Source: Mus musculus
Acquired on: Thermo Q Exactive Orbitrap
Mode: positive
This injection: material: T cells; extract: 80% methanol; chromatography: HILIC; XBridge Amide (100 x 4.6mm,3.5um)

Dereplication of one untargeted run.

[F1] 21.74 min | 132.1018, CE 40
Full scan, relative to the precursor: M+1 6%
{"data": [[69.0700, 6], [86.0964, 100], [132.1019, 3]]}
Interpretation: Composition C6H14NO2+; not identified further.
Ranked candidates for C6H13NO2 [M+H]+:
- Leucine, CC(C)CC(N)C(=O)O: 14%
- Isoleucine, CCC(C)C(N)C(=O)O: 10%
- Norleucine, CCCCC(N)C(=O)O: 3%
- other: 73%
Assigned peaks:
- 132.1019: C6H14NO2+ (precursor)
- 86.0964: C5H12N+ loss of CH2O2
- 69.0700: C5H9+ loss of CH5NO2

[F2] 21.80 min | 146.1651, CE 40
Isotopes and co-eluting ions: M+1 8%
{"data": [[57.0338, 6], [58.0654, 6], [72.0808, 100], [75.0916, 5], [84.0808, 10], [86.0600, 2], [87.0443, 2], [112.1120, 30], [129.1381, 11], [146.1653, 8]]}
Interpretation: [M+H]+ of spermidine (C7H19N3); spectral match. NCCCCNCCCN.
Assigned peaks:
- 146.1653: C7H20N3+ (precursor)
- 129.1381: C7H17N2+ loss of NH3
- 75.0916: C3H11N2+ loss of C4H9N
- 72.0808: C4H10N+ from *CCCCN
- 58.0654: C3H8N+ loss of C4H12N2

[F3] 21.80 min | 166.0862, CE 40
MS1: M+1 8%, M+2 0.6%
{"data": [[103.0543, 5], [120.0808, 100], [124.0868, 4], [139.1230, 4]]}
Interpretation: Putatively Phenylalanine (C9H11NO2, [M+H]+): NC(Cc1ccccc1)C(=O)O.
Assigned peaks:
- 120.0808: C8H10N+ loss of CH2O2
- 103.0543: C8H7+ loss of CH5NO2

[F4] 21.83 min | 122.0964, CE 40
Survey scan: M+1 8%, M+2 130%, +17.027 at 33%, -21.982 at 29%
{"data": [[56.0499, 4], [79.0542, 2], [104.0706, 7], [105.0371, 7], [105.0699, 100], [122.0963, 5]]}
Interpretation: Composition C8H12N+; not identified further.
Assigned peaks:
- 122.0963: C8H12N+ (precursor)
- 105.0699: C8H9+ loss of NH3
- 56.0499: C3H6N+ loss of C5H6

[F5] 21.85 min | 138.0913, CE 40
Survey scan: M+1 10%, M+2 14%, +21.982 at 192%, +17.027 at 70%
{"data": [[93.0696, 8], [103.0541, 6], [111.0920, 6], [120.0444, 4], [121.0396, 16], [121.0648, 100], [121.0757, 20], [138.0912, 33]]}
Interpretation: Composition C8H12NO+; not identified further.
Assigned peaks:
- 138.0912: C8H12NO+ (precursor)
- 121.0648: C8H9O+ loss of NH3
- 103.0541: C8H7+ loss of H2O + NH3
- 93.0696: C7H9+ loss of CH3NO

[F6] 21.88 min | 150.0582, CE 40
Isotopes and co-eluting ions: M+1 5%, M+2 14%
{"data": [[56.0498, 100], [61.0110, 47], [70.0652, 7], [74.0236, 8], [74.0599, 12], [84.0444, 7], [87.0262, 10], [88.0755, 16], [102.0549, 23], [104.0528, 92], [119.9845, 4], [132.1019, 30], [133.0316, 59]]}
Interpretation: Putatively Methionine (C5H11NO2S, [M+H]+): CSCCC(N)C(=O)O.
Assigned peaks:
- 133.0316: C5H9O2S+ loss of NH3
- 104.0528: C4H10NS+ loss of CH2O2
- 102.0549: C4H8NO2+ loss of CH4S
- 87.0262: C4H7S+ loss of CH5NO2
- 84.0444: C4H6NO+ loss of CH6OS
- 74.0599: C3H8NO+ loss of C2H4OS
- 74.0236: C2H4NO2+ loss of C3H8S
- 61.0110: C2H5S+ loss of C3H7NO2
- 56.0498: C3H6N+ loss of C2H6O2S

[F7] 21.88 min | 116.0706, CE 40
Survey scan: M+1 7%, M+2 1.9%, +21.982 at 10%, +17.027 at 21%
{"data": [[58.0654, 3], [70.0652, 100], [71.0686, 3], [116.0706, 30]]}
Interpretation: Proline, O=C(O)C1CCCN1; C5H9NO2, [M+H]+. No standard was run.
Ranked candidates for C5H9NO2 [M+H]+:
- Proline, O=C(O)C1CCCN1: 92%
- other: 8%
Assigned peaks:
- 116.0706: C5H10NO2+ (precursor)
- 70.0652: C4H8N+ pyrrolinium (proline/pyrrolidine immonium)

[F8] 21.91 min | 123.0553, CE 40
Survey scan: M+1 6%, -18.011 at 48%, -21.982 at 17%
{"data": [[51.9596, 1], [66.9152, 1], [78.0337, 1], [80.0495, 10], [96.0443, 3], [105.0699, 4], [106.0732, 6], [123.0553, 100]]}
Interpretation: Nicotinamide, NC(=O)c1cccnc1; C6H6N2O, [M+H]+. No standard was run.
Ranked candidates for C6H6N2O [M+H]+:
- Nicotinamide, NC(=O)c1cccnc1: 92%
- other: 8%
Assigned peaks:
- 123.0553: C6H7N2O+ (precursor)
- 96.0443: C5H6NO+ loss of HCN
- 80.0495: C5H6N+ loss of HNCO
- 78.0337: C5H4N+ loss of CH3NO
